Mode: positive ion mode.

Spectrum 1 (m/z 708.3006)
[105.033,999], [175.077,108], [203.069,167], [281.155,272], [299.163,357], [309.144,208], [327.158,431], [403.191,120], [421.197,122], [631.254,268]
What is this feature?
Ion formula C38H46NO12+; adduct and structure open. (p = 1.00). Retention time: 8.1 min.
Annotated peaks: 105.033: C7H5O+; 175.077: C11H11O2+; 203.069: C12H11O3+; 281.155: C19H21O2+; 299.163: C19H23O3+; 327.158: C20H23O4+; 403.191: C26H27O4+; 421.197: C26H29O5+; 631.254: C36H39O10+ loss of C2H7NO2

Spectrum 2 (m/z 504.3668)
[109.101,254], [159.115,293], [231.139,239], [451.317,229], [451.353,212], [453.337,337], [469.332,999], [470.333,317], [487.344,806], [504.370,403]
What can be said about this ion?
C30H50NO5+; most likely C30H46O5 as [M+NH4]+. No structure assigned. (p = 0.93). Retention time: 8.2 min.
Annotated peaks: 109.101: C8H13+; 159.115: C12H15+; 231.139: C15H19O2+; 451.317: C30H43O3+ loss of 2 H2O + NH3; 469.332: C30H45O4+ loss of H2O + NH3; 487.344: C30H47O5+ loss of NH3; 504.370: precursor

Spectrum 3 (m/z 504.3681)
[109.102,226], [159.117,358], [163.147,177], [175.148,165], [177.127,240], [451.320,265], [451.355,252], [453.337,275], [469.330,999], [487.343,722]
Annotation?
C30H50NO5+; most likely C30H46O5 as [M+NH4]+. No structure assigned. (p = 0.93). Retention time: 8.1 min.
Annotated peaks: 109.102: C8H13+; 159.117: C12H15+; 163.147: C12H19+; 175.148: C13H19+; 177.127: C12H17O+; 451.320: C30H43O3+ loss of 2 H2O + NH3; 469.330: C30H45O4+ loss of H2O + NH3; 487.343: C30H47O5+ loss of NH3

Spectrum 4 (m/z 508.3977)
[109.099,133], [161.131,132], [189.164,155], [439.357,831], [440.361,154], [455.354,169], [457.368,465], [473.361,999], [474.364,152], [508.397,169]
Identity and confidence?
C30H54NO5+; most likely C30H50O5 as [M+NH4]+. No structure assigned. (p = 0.97). Retention time: 8.5 min.
Annotated peaks: 109.099: C8H13+; 161.131: C12H17+; 189.164: C14H21+; 455.354: C30H47O3+ loss of 2 H2O + NH3; 473.361: C30H49O4+ loss of H2O + NH3; 508.397: precursor

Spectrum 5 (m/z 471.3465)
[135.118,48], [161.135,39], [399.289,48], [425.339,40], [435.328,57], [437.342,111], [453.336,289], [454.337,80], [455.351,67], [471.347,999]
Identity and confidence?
Ion formula C30H47O4+; adduct and structure open. (p = 0.96). Retention time: 8.2 min.
Annotated peaks: 135.118: C10H15+; 399.289: C26H39O3+ loss of C4H8O; 425.339: C29H45O2+ loss of CH2O2; 435.328: C30H43O2+ loss of 2 H2O; 453.336: C30H45O3+ loss of H2O; 471.347: precursor

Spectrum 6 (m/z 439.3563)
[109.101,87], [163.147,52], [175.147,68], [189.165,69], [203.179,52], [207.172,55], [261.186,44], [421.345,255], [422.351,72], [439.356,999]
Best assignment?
Ion formula C30H47O2+; adduct and structure open. (p = 0.97). Retention time: 8.5 min.
Annotated peaks: 109.101: C8H13+; 163.147: C12H19+; 175.147: C13H19+; 189.165: C14H21+; 203.179: C15H23+; 207.172: C14H23O+; 261.186: C17H25O2+ loss of C13H22; 421.345: C30H45O+ loss of H2O; 439.356: precursor

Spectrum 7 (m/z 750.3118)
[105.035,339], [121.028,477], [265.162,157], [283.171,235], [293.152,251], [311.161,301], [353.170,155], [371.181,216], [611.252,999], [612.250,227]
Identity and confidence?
Ion formula C40H48NO13+; adduct and structure open. Likely class: Prenol lipids. (p = 1.00). Retention time: 8.5 min.
Annotated peaks: 105.035: C7H5O+; 121.028: C7H5O2+; 265.162: C12H25O6+; 293.152: C20H21O2+; 311.161: C20H23O3+; 353.170: C22H25O4+; 611.252: C33H39O11+ loss of C7H9NO2; 612.250: C32H38NO11+ loss of C8H10O2

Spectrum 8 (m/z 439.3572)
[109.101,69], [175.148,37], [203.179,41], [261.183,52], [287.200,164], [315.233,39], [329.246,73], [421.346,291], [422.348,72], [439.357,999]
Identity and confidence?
Ion formula C30H47O2+; adduct and structure open. (p = 1.00). Retention time: 8.1 min.
Annotated peaks: 109.101: C8H13+; 175.148: C13H19+; 203.179: C15H23+; 261.183: C17H25O2+ loss of C13H22; 287.200: C19H27O2+ loss of C11H20; 315.233: C21H31O2+ loss of C9H16; 329.246: C22H33O2+ loss of C8H14; 421.346: C30H45O+ loss of H2O; 439.357: precursor

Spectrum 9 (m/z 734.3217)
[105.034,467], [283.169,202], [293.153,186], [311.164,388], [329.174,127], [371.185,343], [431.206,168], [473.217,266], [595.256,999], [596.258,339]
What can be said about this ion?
Ion formula C40H48NO12+; adduct and structure open. (p = 1.00). Retention time: 8.4 min.
Annotated peaks: 105.034: C7H5O+; 283.169: C19H23O2+; 293.153: C20H21O2+; 311.164: C20H23O3+; 329.174: C20H25O4+; 371.185: C22H27O5+; 431.206: C24H31O7+; 473.217: C26H33O8+; 595.256: C33H39O10+ loss of C7H9NO2

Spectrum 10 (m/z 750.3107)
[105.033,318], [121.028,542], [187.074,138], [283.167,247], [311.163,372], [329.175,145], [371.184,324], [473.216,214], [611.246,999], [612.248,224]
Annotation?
C40H48NO13+; most likely C40H44O13 as [M+NH4]+. No structure assigned. Likely class: Prenol lipids. (p = 0.97). Retention time: 8.4 min.
Annotated peaks: 105.033: C7H5O+; 121.028: C7H5O2+; 187.074: C12H11O2+; 283.167: C19H23O2+; 311.163: C20H23O3+; 329.175: C20H25O4+; 371.184: C22H27O5+; 473.216: C26H33O8+; 611.246: C33H39O11+ loss of C7H9NO2

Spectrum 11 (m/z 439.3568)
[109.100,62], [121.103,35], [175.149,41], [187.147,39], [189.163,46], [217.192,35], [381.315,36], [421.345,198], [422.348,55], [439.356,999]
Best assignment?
Ion formula C30H47O2+; adduct and structure open. (p = 0.99). Retention time: 8.4 min.
Annotated peaks: 109.100: C8H13+; 175.149: C13H19+; 187.147: C14H19+; 189.163: C14H21+; 217.192: C16H25+; 381.315: C27H41O+ loss of C3H6O; 421.345: C30H45O+ loss of H2O; 439.356: precursor

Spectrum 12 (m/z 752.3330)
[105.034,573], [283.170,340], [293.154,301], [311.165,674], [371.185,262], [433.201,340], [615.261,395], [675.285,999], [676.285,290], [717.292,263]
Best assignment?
C40H50NO13+; most likely C40H46O13 as [M+NH4]+. No structure assigned. (p = 0.98). Retention time: 8.1 min.
Annotated peaks: 105.034: C7H5O+; 283.170: C19H23O2+; 293.154: C20H21O2+; 311.165: C20H23O3+; 371.185: C22H27O5+; 615.261: C36H39O9+ loss of C4H11NO4; 675.285: C38H43O11+ loss of C2H7NO2; 717.292: C40H45O12+ loss of H2O + NH3

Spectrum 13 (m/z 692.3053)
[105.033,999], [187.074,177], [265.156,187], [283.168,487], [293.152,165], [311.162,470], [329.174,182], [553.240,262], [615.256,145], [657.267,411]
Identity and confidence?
C38H46NO11+; most likely C38H42O11 as [M+NH4]+. No structure assigned. Likely class: Prenol lipids. (p = 0.94). Retention time: 8.3 min.
Annotated peaks: 105.033: C7H5O+; 187.074: C12H11O2+; 265.156: C19H21O+; 283.168: C19H23O2+; 293.152: C20H21O2+; 311.162: C20H23O3+; 329.174: C20H25O4+; 553.240: C31H37O9+ loss of C7H9NO2; 615.256: C36H39O9+ loss of C2H7NO2; 657.267: C38H41O10+ loss of H2O + NH3

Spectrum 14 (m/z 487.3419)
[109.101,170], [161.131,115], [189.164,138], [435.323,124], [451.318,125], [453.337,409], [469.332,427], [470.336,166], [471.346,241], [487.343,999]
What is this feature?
Ion formula C30H47O5+; adduct and structure open. (p = 0.91). Retention time: 8.2 min.
Annotated peaks: 109.101: C8H13+; 161.131: C12H17+; 189.164: C14H21+; 451.318: C30H43O3+ loss of 2 H2O; 469.332: C30H45O4+ loss of H2O; 487.343: precursor

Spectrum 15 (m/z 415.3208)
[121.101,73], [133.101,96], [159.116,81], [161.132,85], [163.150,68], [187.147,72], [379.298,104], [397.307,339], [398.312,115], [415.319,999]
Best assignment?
Ion formula C27H43O3+; adduct and structure open. Likely class: Steroids and steroid derivatives. (p = 0.99). Retention time: 8.3 min.
Annotated peaks: 159.116: C12H15+; 161.132: C12H17+; 187.147: C14H19+; 379.298: C27H39O+ loss of 2 H2O; 397.307: C27H41O2+ loss of H2O; 415.319: precursor

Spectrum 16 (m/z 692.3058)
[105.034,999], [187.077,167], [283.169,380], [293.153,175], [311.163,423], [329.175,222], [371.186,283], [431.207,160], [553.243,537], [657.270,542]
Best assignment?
C38H46NO11+; most likely C38H42O11 as [M+NH4]+. No structure assigned. Likely class: Prenol lipids. (p = 0.96). Retention time: 8.1 min.
Annotated peaks: 105.034: C7H5O+; 283.169: C19H23O2+; 293.153: C20H21O2+; 311.163: C20H23O3+; 329.175: C20H25O4+; 371.186: C22H27O5+; 431.207: C24H31O7+; 553.243: C31H37O9+ loss of C7H9NO2; 657.270: C38H41O10+ loss of H2O + NH3

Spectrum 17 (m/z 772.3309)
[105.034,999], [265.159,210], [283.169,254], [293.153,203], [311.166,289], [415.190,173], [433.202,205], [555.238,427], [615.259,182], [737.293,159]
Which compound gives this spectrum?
Unknown. Retention time: 8.1 min.

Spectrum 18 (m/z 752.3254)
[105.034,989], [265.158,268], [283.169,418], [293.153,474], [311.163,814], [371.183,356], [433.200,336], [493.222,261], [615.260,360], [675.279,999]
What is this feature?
C40H50NO13+; most likely C40H46O13 as [M+NH4]+. No structure assigned. (p = 0.97). Retention time: 8.1 min.
Annotated peaks: 105.034: C7H5O+; 265.158: C19H21O+; 283.169: C19H23O2+; 293.153: C20H21O2+; 311.163: C20H23O3+; 371.183: C22H27O5+; 433.200: C27H29O5+; 615.260: C36H39O9+ loss of C4H11NO4; 675.279: C38H43O11+ loss of C2H7NO2

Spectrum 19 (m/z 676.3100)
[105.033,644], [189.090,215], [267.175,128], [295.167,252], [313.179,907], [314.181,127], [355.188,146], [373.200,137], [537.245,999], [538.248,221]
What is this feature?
C38H46NO10+; most likely C38H42O10 as [M+NH4]+. No structure assigned. (p = 0.99). Retention time: 8.4 min.
Annotated peaks: 105.033: C7H5O+; 189.090: C12H13O2+; 267.175: C19H23O+; 295.167: C20H23O2+; 313.179: C20H25O3+; 355.188: C22H27O4+; 373.200: C22H29O5+; 537.245: C31H37O8+ loss of C7H9NO2

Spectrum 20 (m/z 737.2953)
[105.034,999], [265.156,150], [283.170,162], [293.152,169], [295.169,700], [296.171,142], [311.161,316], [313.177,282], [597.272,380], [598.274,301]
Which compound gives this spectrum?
No annotation. Retention time: 8.1 min.

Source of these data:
Species: Euphorbia cyparissias
Acquired on: Maxis II q-TOF
Preparation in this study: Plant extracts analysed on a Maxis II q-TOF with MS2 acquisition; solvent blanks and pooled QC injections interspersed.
Study: Various plant parts
Keywords: Euphorbia, LC-MS
